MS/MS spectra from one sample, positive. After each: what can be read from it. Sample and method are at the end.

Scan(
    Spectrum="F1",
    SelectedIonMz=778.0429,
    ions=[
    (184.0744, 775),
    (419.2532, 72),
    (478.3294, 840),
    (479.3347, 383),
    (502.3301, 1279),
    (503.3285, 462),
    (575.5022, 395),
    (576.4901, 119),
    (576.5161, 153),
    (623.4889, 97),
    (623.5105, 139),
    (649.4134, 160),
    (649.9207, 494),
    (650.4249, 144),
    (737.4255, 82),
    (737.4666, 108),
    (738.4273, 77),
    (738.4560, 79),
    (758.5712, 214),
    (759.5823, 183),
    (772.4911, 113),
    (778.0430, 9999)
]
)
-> Unassigned. Elutes at 380 s.

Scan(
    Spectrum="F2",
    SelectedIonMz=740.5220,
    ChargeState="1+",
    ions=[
    (313.2733, 1013, "C19H37O3+"),
    (599.5032, 9999, "C39H67O4+ loss of C2H8NO4P"),
    (740.5225, 6493, "precursor")
]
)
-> Composition C41H75NO8P+; not identified further. Likely class: Glycerophospholipids. Elutes at 384 s.

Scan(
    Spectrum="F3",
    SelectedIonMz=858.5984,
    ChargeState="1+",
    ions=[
    (184.0737, 1269, "C5H15NO4P+"),
    (758.5689, 1224),
    (785.5835, 200, "C48H82O6P+ loss of C2H3NO2"),
    (841.4850, 72),
    (841.5941, 72),
    (858.6036, 9999, "precursor")
]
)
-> Lipid: PC 42:8 (C50H84NO8P, [M+H]+). Sum composition; the individual chains are not resolved. Elutes at 386 s.

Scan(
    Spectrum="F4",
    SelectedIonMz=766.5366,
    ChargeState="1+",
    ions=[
    (125.0003, 254),
    (184.0736, 8082, "C5H15NO4P+"),
    (339.2892, 885, "C21H39O3+"),
    (480.3442, 230),
    (526.3284, 458, "C28H49NO6P+"),
    (625.5185, 9999, "C41H69O4+ loss of C2H8NO4P"),
    (764.1269, 338)
]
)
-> Composition C43H77NO8P+; not identified further. Likely class: Glycerophospholipids. Elutes at 390 s.

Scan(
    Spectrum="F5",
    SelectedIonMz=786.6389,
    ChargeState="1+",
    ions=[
    (125.0003, 490, "C2H6O4P+"),
    (184.0732, 9999, "C5H15NO4P+"),
    (185.0764, 4586),
    (186.0778, 2029),
    (784.0779, 950)
]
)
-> Precursor ion composition C45H89NO7P+; no structure assigned. Elutes at 393 s.

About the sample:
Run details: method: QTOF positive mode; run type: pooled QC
Dataset: Metabolomics Workbench ST000683 - GNPS - Untargeted Lipidomics for hepatic lipid profile wild type versus knockout
Tags: Metabolomics Workbench, ST000683, MS analysis
